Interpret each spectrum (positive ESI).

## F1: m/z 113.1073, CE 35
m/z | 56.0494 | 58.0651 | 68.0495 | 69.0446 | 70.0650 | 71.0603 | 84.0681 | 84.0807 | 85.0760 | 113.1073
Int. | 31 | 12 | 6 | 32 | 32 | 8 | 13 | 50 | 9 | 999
ion | C3H6N+ loss of C3H7N | C3H8N+ loss of C3H5N | - | - | C4H8N+ loss of C2H5N | - | - | C5H10N+ loss of CH3N | - | C6H13N2+ (precursor)
Assignment: C6H12N2, [M+H]+: 1,4-Diazabicyclo[2.2.2]octane or an isomer (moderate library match). C1CN2CCN1CC2. (Organoheterocyclic compounds > Diazinanes). Elutes at 10.5 min.

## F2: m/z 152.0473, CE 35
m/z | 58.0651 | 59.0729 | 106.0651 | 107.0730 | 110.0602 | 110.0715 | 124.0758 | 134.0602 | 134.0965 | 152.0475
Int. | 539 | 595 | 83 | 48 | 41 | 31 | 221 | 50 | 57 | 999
ion | C3H8N+ loss of C3H3KO | - | - | - | - | - | - | - | - | C6H11KNO+ (precursor)
Assignment: Ion formula C6H11KNO+; adduct and structure open. Another ion of the same compound would help confirm this. Elutes at 10.5 min.

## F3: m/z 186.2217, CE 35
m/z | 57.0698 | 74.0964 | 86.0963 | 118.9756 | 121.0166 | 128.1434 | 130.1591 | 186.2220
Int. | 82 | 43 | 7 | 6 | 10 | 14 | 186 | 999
ion | C4H9+ (piece *CCCC) | C4H12N+ loss of C8H16 | C5H12N+ loss of C7H16 | - | - | C8H18N+ (piece *N(CCCC)CCCC) | C8H20N+ (piece *N(CCCC)CCCC) | C12H28N+ (precursor)
Assignment: C12H27N, seen as [M+H]+. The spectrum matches Tributylamine, CCCCN(CCCC)CCCC (MSI level 2). Elutes at 10.5 min.

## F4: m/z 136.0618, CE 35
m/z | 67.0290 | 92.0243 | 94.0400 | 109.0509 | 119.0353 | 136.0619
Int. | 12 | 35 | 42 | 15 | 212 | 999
ion | C3H3N2+ loss of C2H3N3 | C4H2N3+ loss of CH4N2 | C4H4N3+ loss of CH2N2 | C4H5N4+ loss of HCN | C5H3N4+ loss of NH3 | C5H6N5+ (precursor)
Assignment: C5H5N5, seen as [M+H]+. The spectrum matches Adenine, Nc1ncnc2[nH]cnc12 (MSI level 2). Belongs to Organoheterocyclic compounds / Imidazopyrimidines. Elutes at 10.5 min.

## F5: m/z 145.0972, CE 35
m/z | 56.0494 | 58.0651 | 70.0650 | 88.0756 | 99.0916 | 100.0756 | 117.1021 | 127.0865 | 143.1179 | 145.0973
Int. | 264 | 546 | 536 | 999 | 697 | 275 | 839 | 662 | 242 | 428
ion | C3H6N+ loss of C3H7NO2 | C3H8N+ loss of C3H5NO2 | C4H8N+ loss of C2H5NO2 | C4H10NO+ loss of C2H3NO | C5H11N2+ loss of CH2O2 | C5H10NO+ loss of CH3NO | C5H13N2O+ loss of CO | C6H11N2O+ loss of H2O | - | C6H13N2O2+ (precursor)
Assignment: C6H13N2O2+; most likely C6H12N2O2 as [M+H]+. No structure assigned. Class: Carboxylic acids and derivatives. Elutes at 10.5 min.
Structure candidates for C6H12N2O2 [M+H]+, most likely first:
  1-(2-hydroxyethyl)piperazin-2-one, O=C1CNCCN1CCO (34%)
  4-(2-hydroxyethyl)piperazin-2-one, O=C1CN(CCO)CCN1 (10%)
  other (56%)

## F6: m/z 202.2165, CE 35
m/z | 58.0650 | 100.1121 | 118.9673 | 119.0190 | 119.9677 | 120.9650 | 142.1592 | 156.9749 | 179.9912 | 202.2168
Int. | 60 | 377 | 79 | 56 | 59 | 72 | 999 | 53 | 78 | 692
ion | C3H8N+ loss of C9H20O | C6H14N+ loss of C6H14O | - | - | - | - | C9H20N+ loss of C3H8O | - | - | C12H28NO+ (precursor)
Assignment: C12H28NO+; most likely C12H27NO as [M+H]+. No structure assigned. Class: Organonitrogen compounds. Elutes at 10.5 min.
Structure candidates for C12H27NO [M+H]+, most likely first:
  4-(dibutylamino)butan-2-ol, CCCCN(CCCC)CCC(C)O (in silico) (15%)
  other (85%)

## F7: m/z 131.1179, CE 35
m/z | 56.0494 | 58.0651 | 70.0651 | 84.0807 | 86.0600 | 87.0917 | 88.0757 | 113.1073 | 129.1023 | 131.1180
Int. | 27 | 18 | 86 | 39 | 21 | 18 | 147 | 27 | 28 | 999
ion | C3H6N+ loss of C3H9NO | C3H8N+ loss of C3H7NO | C4H8N+ loss of C2H7NO | C5H10N+ loss of CH5NO | - | - | C4H10NO+ loss of C2H5N | C6H13N2+ loss of H2O | - | C6H15N2O+ (precursor)
Assignment: Formula C6H14N2O, ion [M+H]+. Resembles 1-Piperazineethanol (OCCN1CCNCC1) but not peak for peak; possibly an isomer. Elutes at 10.5 min.

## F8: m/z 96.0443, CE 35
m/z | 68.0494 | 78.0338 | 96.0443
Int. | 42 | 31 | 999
ion | C4H6N+ loss of CO | C5H4N+ loss of H2O | C5H6NO+ (precursor)
Assignment: Ion formula C5H6NO+; adduct and structure open. Elutes at 10.5 min.

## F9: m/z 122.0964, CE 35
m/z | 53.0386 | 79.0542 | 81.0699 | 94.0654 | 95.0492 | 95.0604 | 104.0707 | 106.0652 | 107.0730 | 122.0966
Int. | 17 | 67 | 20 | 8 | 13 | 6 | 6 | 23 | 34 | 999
ion | C4H5+ loss of C4H7N | C6H7+ loss of C2H5N | C6H9+ loss of C2H3N | C6H8N+ loss of C2H4 | - | - | - | C7H8N+ loss of CH4 | C7H9N+• | C8H12N+ (precursor)
Assignment: C8H12N+; most likely C8H11N as [M+H]+. No structure assigned. Class: Pyridines and derivatives. Elutes at 10.5 min.
Structure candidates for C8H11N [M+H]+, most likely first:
  2,4,6-Trimethylpyridine, Cc1cc(C)nc(C)c1 (41%)
  2,3,6-trimethylpyridine, Cc1ccc(C)c(C)n1 (6%)
  other (53%)

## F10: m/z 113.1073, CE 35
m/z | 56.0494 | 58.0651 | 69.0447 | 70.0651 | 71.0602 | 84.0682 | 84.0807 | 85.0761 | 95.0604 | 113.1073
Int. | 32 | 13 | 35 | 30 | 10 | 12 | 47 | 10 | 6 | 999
ion | C3H6N+ loss of C3H7N | C3H8N+ loss of C3H5N | - | C4H8N+ loss of C2H5N | - | - | C5H10N+ loss of CH3N | - | - | C6H13N2+ (precursor)
Assignment: C6H12N2, [M+H]+: 1,4-Diazabicyclo[2.2.2]octane or an isomer (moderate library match). N12CCN(CC1)CC2. Belongs to Organoheterocyclic compounds > Diazinanes. Elutes at 10.5 min.

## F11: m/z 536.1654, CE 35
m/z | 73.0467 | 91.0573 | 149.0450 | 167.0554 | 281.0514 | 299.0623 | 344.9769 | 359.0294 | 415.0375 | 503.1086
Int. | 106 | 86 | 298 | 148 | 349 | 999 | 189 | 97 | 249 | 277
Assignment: Unknown. Elutes at 10.5 min.

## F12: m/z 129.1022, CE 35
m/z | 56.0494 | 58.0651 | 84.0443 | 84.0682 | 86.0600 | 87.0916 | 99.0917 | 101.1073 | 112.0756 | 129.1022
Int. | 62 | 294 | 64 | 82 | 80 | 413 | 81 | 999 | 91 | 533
ion | C3H6N+ loss of C3H7NO | C3H8N+ loss of C3H5NO | C4H6NO+ loss of C2H7N | - | C4H8NO+ loss of C2H5N | C4H11N2+ loss of C2H2O | C5H11N2+ loss of CH2O | C5H13N2+ loss of CO | C6H10NO+ loss of NH3 | C6H13N2O+ (precursor)
Assignment: C6H13N2O+; most likely C6H12N2O as [M+H]+. No structure assigned. Elutes at 10.5 min.
Structure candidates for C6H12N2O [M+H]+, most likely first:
  4-methylpiperazine-1-carbaldehyde, CN1CCN(C=O)CC1 (35%)
  1-Acetylpiperazine, CC(=O)N1CCNCC1 (4%)
  other (61%)

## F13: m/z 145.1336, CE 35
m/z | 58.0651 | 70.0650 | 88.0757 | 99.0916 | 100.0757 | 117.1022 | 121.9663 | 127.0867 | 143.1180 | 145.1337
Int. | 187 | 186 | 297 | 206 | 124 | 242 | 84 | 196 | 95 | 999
ion | C3H8N+ loss of C4H9NO | C4H8N+ loss of C3H9NO | C4H10NO+ loss of C3H7N | C5H11N2+ loss of C2H6O | C5H10NO+ loss of C2H7N | C5H13N2O+ loss of C2H4 | - | - | - | C7H17N2O+ (precursor)
Assignment: C7H17N2O+; most likely C7H16N2O as [M+H]+. No structure assigned. Elutes at 10.5 min.
Structure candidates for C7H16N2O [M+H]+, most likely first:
  2-(4-methylpiperazin-1-yl)ethanol, CN1CCN(CCO)CC1 (50%)
  2-(1,4-diazepan-1-yl)ethanol, OCCN1CCCNCC1 (9%)
  other (41%)

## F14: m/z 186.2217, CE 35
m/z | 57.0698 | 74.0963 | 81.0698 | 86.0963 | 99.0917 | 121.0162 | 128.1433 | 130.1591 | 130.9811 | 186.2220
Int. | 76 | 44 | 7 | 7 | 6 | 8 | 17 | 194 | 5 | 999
ion | C4H9+ (piece *CCCC) | C4H12N+ loss of C8H16 | - | C5H12N+ loss of C7H16 | - | - | C8H18N+ (piece *N(CCCC)CCCC) | C8H20N+ (piece *N(CCCC)CCCC) | - | C12H28N+ (precursor)
Assignment: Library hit: Tributylamine; C12H27N; [M+H]+; CCCCN(CCCC)CCCC. Elutes at 10.5 min.

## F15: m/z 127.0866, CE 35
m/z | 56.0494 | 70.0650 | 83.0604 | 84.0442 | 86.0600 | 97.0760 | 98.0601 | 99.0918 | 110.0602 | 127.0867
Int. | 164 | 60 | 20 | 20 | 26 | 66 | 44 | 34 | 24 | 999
ion | C3H6N+ loss of C3H5NO | C4H8N+ loss of C2H3NO | C4H7N2+ loss of C2H4O | C4H6NO+ loss of C2H5N | C4H8NO+ loss of C2H3N | C5H9N2+ loss of CH2O | C5H8NO+ loss of CH3N | C5H11N2+ loss of CO | C6H8NO+ loss of NH3 | C6H11N2O+ (precursor)
Assignment: Ion formula C6H11N2O+; adduct and structure open. May be an in-source fragment. Elutes at 10.5 min.

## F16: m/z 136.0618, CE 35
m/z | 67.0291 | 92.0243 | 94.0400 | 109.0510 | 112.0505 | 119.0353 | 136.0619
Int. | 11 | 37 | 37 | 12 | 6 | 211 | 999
ion | C3H3N2+ loss of C2H3N3 | C4H2N3+ loss of CH4N2 | C4H4N3+ loss of CH2N2 | C4H5N4+ loss of HCN | - | C5H3N4+ loss of NH3 | C5H6N5+ (precursor)
Assignment: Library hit: Adenine; C5H5N5; [M+H]+; Nc1ncnc2[nH]cnc12. Class: Organoheterocyclic compounds / Imidazopyrimidines. Elutes at 10.6 min.

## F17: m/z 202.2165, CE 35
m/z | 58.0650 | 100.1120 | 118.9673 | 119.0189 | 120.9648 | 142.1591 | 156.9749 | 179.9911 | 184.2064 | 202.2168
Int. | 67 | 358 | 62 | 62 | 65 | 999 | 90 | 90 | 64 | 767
ion | C3H8N+ loss of C9H20O | C6H14N+ loss of C6H14O | - | - | - | C9H20N+ loss of C3H8O | - | - | C12H26N+ loss of H2O | C12H28NO+ (precursor)
Assignment: C12H28NO+; most likely C12H27NO as [M+H]+. No structure assigned. Class: Organonitrogen compounds. Elutes at 10.6 min.
Structure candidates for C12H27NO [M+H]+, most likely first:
  4-(dibutylamino)butan-2-ol, CCCCN(CCCC)CCC(C)O (in silico) (15%)
  other (85%)

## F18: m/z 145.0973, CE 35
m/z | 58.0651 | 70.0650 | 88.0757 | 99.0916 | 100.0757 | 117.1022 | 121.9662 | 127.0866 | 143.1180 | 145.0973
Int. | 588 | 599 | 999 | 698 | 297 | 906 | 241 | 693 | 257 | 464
ion | C3H8N+ loss of C3H5NO2 | C4H8N+ loss of C2H5NO2 | C4H10NO+ loss of C2H3NO | C5H11N2+ loss of CH2O2 | C5H10NO+ loss of CH3NO | C5H13N2O+ loss of CO | - | C6H11N2O+ loss of H2O | - | C6H13N2O2+ (precursor)
Assignment: C6H13N2O2+; most likely C6H12N2O2 as [M+H]+. No structure assigned. Class: Carboxylic acids and derivatives. Elutes at 10.6 min.
Structure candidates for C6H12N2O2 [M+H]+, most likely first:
  1-(2-hydroxyethyl)piperazin-2-one, O=C1CNCCN1CCO (34%)
  4-(2-hydroxyethyl)piperazin-2-one, O=C1CN(CCO)CCN1 (10%)
  other (56%)

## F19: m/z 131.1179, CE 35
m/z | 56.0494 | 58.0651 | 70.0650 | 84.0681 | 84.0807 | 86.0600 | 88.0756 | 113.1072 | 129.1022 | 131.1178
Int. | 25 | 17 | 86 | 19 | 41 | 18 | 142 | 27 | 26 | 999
ion | C3H6N+ loss of C3H9NO | C3H8N+ loss of C3H7NO | C4H8N+ loss of C2H7NO | - | C5H10N+ loss of CH5NO | - | C4H10NO+ loss of C2H5N | C6H13N2+ loss of H2O | - | C6H15N2O+ (precursor)
Assignment: Level 3: C6H14N2O | [M+H]+ | 1-Piperazineethanol or isomer | OCCN1CCNCC1. Elutes at 10.6 min.

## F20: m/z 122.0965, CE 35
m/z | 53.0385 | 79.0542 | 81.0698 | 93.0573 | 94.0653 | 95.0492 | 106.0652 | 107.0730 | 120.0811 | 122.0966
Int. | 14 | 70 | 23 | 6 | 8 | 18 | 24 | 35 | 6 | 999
ion | C4H5+ loss of C4H7N | C6H7+ loss of C2H5N | C6H9+ loss of C2H3N | - | C6H8N+ loss of C2H4 | - | C7H8N+ loss of CH4 | C7H9N+• | - | C8H12N+ (precursor)
Assignment: Ion formula C8H12N+; adduct and structure open. Class: Pyridines and derivatives. Elutes at 10.6 min.

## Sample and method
Source: Homo sapiens
MS platform: Thermo Orbitrap Fusion Lumos Tribrid
Run details: material: pre-infusion CD19 CAR-T cells; method: HILIC positive mode; clinical group: leukemia; outcome: Short term responders; sample source: CAR-T cells
Title: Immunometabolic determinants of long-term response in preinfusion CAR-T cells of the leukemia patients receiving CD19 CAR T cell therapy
